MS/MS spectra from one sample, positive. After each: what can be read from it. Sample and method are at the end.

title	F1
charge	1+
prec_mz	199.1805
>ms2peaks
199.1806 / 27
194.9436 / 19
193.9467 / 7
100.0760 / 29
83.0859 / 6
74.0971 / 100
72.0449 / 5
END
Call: Ion C11H23N2O+, likely [M+H]+ of C11H22N2O; structure open. Likely class: Organic carbonic acids and derivatives. Retention time: 2.1 min.
Fragment ions: m/z 72.0449 C3H6NO+; m/z 74.0971 C4H12N+; m/z 83.0859 C6H11+; m/z 100.0760 C5H10NO+; m/z 199.1806 precursor
Structure candidates for C11H22N2O [M+H]+, most likely first: 0.20 3-cyclohexyl-1,1-diethylurea, CCN(CC)C(=O)NC1CCCCC1; 0.80 something else

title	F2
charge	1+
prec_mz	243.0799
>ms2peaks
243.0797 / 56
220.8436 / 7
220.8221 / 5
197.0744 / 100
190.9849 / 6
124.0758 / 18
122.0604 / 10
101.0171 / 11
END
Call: Tentative composition C10H15N2O3S+. Retention time: 2.1 min.
Fragment ions: m/z 101.0171 C3H5N2S+; m/z 122.0604 C7H8NO+; m/z 124.0758 C7H10NO+; m/z 197.0744 C9H13N2OS+; m/z 243.0797 precursor

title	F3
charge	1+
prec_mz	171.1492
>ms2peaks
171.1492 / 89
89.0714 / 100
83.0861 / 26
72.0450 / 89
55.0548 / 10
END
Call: Ion C9H19N2O+, likely [M+H]+ of C9H18N2O; structure open. Retention time: 2.2 min.
Fragment ions: m/z 55.0548 C4H7+; m/z 72.0450 C3H6NO+; m/z 83.0861 C6H11+; m/z 89.0714 C3H9N2O+; m/z 171.1492 precursor
Structure candidates for C9H18N2O [M+H]+, most likely first: 0.28 3-Cyclohexyl-1,1-dimethylurea, CN(C)C(=O)NC1CCCCC1; 0.72 something else

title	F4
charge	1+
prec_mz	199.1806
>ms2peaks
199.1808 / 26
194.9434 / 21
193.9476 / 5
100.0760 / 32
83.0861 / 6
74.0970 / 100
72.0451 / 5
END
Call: Ion C11H23N2O+, likely [M+H]+ of C11H22N2O; structure open. Likely class: Organic carbonic acids and derivatives. Retention time: 2.2 min.
Fragment ions: m/z 72.0451 C3H6NO+; m/z 74.0970 C4H12N+; m/z 83.0861 C6H11+; m/z 100.0760 C5H10NO+; m/z 199.1808 precursor
Structure candidates for C11H22N2O [M+H]+, most likely first: 0.20 3-cyclohexyl-1,1-diethylurea, CCN(CC)C(=O)NC1CCCCC1; 0.80 something else

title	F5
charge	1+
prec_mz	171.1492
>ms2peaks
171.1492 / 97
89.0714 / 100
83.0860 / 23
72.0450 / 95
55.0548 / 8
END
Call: Ion C9H19N2O+, likely [M+H]+ of C9H18N2O; structure open. Retention time: 2.3 min.
Fragment ions: m/z 55.0548 C4H7+; m/z 72.0450 C3H6NO+; m/z 83.0860 C6H11+; m/z 89.0714 C3H9N2O+; m/z 171.1492 precursor
Structure candidates for C9H18N2O [M+H]+, most likely first: 0.28 3-Cyclohexyl-1,1-dimethylurea, CN(C)C(=O)NC1CCCCC1; 0.72 something else

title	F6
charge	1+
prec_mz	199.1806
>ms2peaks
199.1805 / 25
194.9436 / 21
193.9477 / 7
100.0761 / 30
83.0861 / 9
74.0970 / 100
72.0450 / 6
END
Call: Ion C11H23N2O+, likely [M+H]+ of C11H22N2O; structure open. Likely class: Organic carbonic acids and derivatives. Retention time: 2.3 min.
Fragment ions: m/z 72.0450 C3H6NO+; m/z 74.0970 C4H12N+; m/z 83.0861 C6H11+; m/z 100.0761 C5H10NO+; m/z 199.1805 precursor
Structure candidates for C11H22N2O [M+H]+, most likely first: 0.20 3-cyclohexyl-1,1-diethylurea, CCN(CC)C(=O)NC1CCCCC1; 0.80 something else

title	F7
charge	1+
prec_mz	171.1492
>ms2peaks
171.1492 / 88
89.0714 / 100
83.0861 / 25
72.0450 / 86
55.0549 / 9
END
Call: Ion C9H19N2O+, likely [M+H]+ of C9H18N2O; structure open. Retention time: 2.4 min.
Fragment ions: m/z 55.0549 C4H7+; m/z 72.0450 C3H6NO+; m/z 83.0861 C6H11+; m/z 89.0714 C3H9N2O+; m/z 171.1492 precursor
Structure candidates for C9H18N2O [M+H]+, most likely first: 0.28 3-Cyclohexyl-1,1-dimethylurea, CN(C)C(=O)NC1CCCCC1; 0.72 something else

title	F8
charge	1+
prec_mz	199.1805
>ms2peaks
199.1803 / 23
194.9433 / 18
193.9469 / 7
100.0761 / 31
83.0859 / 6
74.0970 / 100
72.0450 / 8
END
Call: Ion C11H23N2O+, likely [M+H]+ of C11H22N2O; structure open. Likely class: Organic carbonic acids and derivatives. Retention time: 2.4 min.
Fragment ions: m/z 72.0450 C3H6NO+; m/z 74.0970 C4H12N+; m/z 83.0859 C6H11+; m/z 100.0761 C5H10NO+; m/z 199.1803 precursor
Structure candidates for C11H22N2O [M+H]+, most likely first: 0.20 3-cyclohexyl-1,1-diethylurea, CCN(CC)C(=O)NC1CCCCC1; 0.80 something else

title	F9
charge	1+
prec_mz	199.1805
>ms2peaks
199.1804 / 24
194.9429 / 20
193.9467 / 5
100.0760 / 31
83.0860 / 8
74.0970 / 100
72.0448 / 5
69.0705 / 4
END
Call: Ion C11H23N2O+, likely [M+H]+ of C11H22N2O; structure open. Likely class: Organic carbonic acids and derivatives. Retention time: 2.5 min.
Fragment ions: m/z 69.0705 C5H9+; m/z 72.0448 C3H6NO+; m/z 74.0970 C4H12N+; m/z 83.0860 C6H11+; m/z 100.0760 C5H10NO+; m/z 199.1804 precursor
Structure candidates for C11H22N2O [M+H]+, most likely first: 0.20 3-cyclohexyl-1,1-diethylurea, CCN(CC)C(=O)NC1CCCCC1; 0.80 something else

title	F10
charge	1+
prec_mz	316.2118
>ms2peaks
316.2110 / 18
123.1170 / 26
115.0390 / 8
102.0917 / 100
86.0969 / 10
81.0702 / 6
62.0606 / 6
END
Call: Ion C16H30NO5+, likely [M+H]+ of C16H29NO5; structure open. Likely class: Fatty Acyls. Retention time: 2.5 min.
Fragment ions: m/z 62.0606 C2H8NO+; m/z 81.0702 C6H9+; m/z 86.0969 C5H12N+; m/z 102.0917 C5H12NO+; m/z 115.0390 C5H7O3+; m/z 123.1170 C9H15+; m/z 316.2110 precursor
Structure candidates for C16H29NO5 [M+H]+, most likely first: 0.11 COC(=O)CCC(=O)OCCN1C(C)(C)CC(O)CC1(C)C; 0.03 CC1(C)CC(OC(=O)CCCC(=O)O)CC(C)(C)N1CCO (in silico); 0.03 COC(=O)CCC(=O)OC1CC(C)(C)N(CCO)C(C)(C)C1 (in silico); 0.83 something else

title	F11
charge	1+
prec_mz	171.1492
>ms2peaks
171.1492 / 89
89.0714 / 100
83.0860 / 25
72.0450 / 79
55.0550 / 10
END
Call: Ion C9H19N2O+, likely [M+H]+ of C9H18N2O; structure open. Retention time: 2.5 min.
Fragment ions: m/z 55.0550 C4H7+; m/z 72.0450 C3H6NO+; m/z 83.0860 C6H11+; m/z 89.0714 C3H9N2O+; m/z 171.1492 precursor
Structure candidates for C9H18N2O [M+H]+, most likely first: 0.28 3-Cyclohexyl-1,1-dimethylurea, CN(C)C(=O)NC1CCCCC1; 0.72 something else

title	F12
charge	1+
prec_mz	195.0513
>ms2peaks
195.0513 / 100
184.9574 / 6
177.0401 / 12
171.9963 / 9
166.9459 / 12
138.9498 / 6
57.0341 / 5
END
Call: Unknown. Retention time: 2.5 min.

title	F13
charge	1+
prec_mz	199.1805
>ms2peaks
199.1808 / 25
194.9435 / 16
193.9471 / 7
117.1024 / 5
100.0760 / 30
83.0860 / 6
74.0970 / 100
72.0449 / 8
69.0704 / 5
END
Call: Ion C11H23N2O+, likely [M+H]+ of C11H22N2O; structure open. Likely class: Organic carbonic acids and derivatives. Retention time: 2.6 min.
Fragment ions: m/z 69.0704 C5H9+; m/z 72.0449 C3H6NO+; m/z 74.0970 C4H12N+; m/z 83.0860 C6H11+; m/z 100.0760 C5H10NO+; m/z 117.1024 C5H13N2O+; m/z 199.1808 precursor
Structure candidates for C11H22N2O [M+H]+, most likely first: 0.20 3-cyclohexyl-1,1-diethylurea, CCN(CC)C(=O)NC1CCCCC1; 0.80 something else

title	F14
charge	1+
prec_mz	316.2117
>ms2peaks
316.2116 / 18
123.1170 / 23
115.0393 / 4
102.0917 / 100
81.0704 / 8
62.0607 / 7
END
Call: Ion C16H30NO5+, likely [M+H]+ of C16H29NO5; structure open. Likely class: Fatty Acyls. Retention time: 2.6 min.
Fragment ions: m/z 62.0607 C2H8NO+; m/z 81.0704 C6H9+; m/z 102.0917 C5H12NO+; m/z 115.0393 C5H7O3+; m/z 123.1170 C9H15+; m/z 316.2116 precursor
Structure candidates for C16H29NO5 [M+H]+, most likely first: 0.11 COC(=O)CCC(=O)OCCN1C(C)(C)CC(O)CC1(C)C; 0.03 CC1(C)CC(OC(=O)CCCC(=O)O)CC(C)(C)N1CCO (in silico); 0.03 COC(=O)CCC(=O)OC1CC(C)(C)N(CCO)C(C)(C)C1 (in silico); 0.83 something else

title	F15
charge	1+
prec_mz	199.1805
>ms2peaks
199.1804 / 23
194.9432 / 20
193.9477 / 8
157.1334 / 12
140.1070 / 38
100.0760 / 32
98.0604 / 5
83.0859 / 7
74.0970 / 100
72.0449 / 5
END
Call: Ion C11H23N2O+, likely [M+H]+ of C11H22N2O; structure open. Likely class: Organic carbonic acids and derivatives. Retention time: 2.7 min.
Fragment ions: m/z 72.0449 C3H6NO+; m/z 74.0970 C4H12N+; m/z 83.0859 C6H11+; m/z 98.0604 C5H8NO+; m/z 100.0760 C5H10NO+; m/z 140.1070 C8H14NO+; m/z 157.1334 C8H17N2O+; m/z 199.1804 precursor
Structure candidates for C11H22N2O [M+H]+, most likely first: 0.20 3-cyclohexyl-1,1-diethylurea, CCN(CC)C(=O)NC1CCCCC1; 0.80 something else

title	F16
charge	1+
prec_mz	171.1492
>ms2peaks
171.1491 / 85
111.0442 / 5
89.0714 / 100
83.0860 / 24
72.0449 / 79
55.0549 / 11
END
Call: Ion C9H19N2O+, likely [M+H]+ of C9H18N2O; structure open. Retention time: 2.7 min.
Fragment ions: m/z 55.0549 C4H7+; m/z 72.0449 C3H6NO+; m/z 83.0860 C6H11+; m/z 89.0714 C3H9N2O+; m/z 171.1491 precursor
Structure candidates for C9H18N2O [M+H]+, most likely first: 0.28 3-Cyclohexyl-1,1-dimethylurea, CN(C)C(=O)NC1CCCCC1; 0.72 something else

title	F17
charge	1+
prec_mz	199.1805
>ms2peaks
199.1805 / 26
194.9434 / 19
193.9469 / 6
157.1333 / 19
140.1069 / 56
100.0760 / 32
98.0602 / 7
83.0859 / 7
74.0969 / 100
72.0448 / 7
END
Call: Ion C11H23N2O+, likely [M+H]+ of C11H22N2O; structure open. Retention time: 2.8 min.
Fragment ions: m/z 72.0448 C3H6NO+; m/z 74.0969 C4H12N+; m/z 83.0859 C6H11+; m/z 98.0602 C5H8NO+; m/z 100.0760 C5H10NO+; m/z 140.1069 C8H14NO+; m/z 157.1333 C8H17N2O+; m/z 199.1805 precursor
Structure candidates for C11H22N2O [M+H]+, most likely first: 0.20 3-cyclohexyl-1,1-diethylurea, CCN(CC)C(=O)NC1CCCCC1; 0.80 something else

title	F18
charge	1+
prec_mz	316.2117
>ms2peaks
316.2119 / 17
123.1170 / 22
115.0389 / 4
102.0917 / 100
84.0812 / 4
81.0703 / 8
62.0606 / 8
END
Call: Ion C16H30NO5+, likely [M+H]+ of C16H29NO5; structure open. Likely class: Fatty Acyls. Retention time: 2.8 min.
Fragment ions: m/z 62.0606 C2H8NO+; m/z 81.0703 C6H9+; m/z 84.0812 C5H10N+; m/z 102.0917 C5H12NO+; m/z 115.0389 C5H7O3+; m/z 123.1170 C9H15+; m/z 316.2119 precursor
Structure candidates for C16H29NO5 [M+H]+, most likely first: 0.11 COC(=O)CCC(=O)OCCN1C(C)(C)CC(O)CC1(C)C; 0.03 CC1(C)CC(OC(=O)CCCC(=O)O)CC(C)(C)N1CCO (in silico); 0.03 COC(=O)CCC(=O)OC1CC(C)(C)N(CCO)C(C)(C)C1 (in silico); 0.83 something else

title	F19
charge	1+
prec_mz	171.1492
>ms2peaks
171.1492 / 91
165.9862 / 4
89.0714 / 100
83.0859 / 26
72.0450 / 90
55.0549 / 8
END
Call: Ion C9H19N2O+, likely [M+H]+ of C9H18N2O; structure open. Retention time: 2.8 min.
Fragment ions: m/z 55.0549 C4H7+; m/z 72.0450 C3H6NO+; m/z 83.0859 C6H11+; m/z 89.0714 C3H9N2O+; m/z 171.1492 precursor
Structure candidates for C9H18N2O [M+H]+, most likely first: 0.28 3-Cyclohexyl-1,1-dimethylurea, CN(C)C(=O)NC1CCCCC1; 0.72 something else

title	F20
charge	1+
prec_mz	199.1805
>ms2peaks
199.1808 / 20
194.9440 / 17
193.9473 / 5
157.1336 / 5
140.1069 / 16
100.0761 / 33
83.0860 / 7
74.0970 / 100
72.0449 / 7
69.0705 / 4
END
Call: Ion C11H23N2O+, likely [M+H]+ of C11H22N2O; structure open. Likely class: Organic carbonic acids and derivatives. Retention time: 2.8 min.
Fragment ions: m/z 69.0705 C5H9+; m/z 72.0449 C3H6NO+; m/z 74.0970 C4H12N+; m/z 83.0860 C6H11+; m/z 100.0761 C5H10NO+; m/z 140.1069 C8H14NO+; m/z 157.1336 C8H17N2O+; m/z 199.1808 precursor
Structure candidates for C11H22N2O [M+H]+, most likely first: 0.20 3-cyclohexyl-1,1-diethylurea, CCN(CC)C(=O)NC1CCCCC1; 0.80 something else

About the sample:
Organism: Oscillatoria acuminata PCC 6304
MS platform: Q Exactive HF
Run details: setting: shaking flask culture; material: culture supernatant; extract: solid phase extraction
Project: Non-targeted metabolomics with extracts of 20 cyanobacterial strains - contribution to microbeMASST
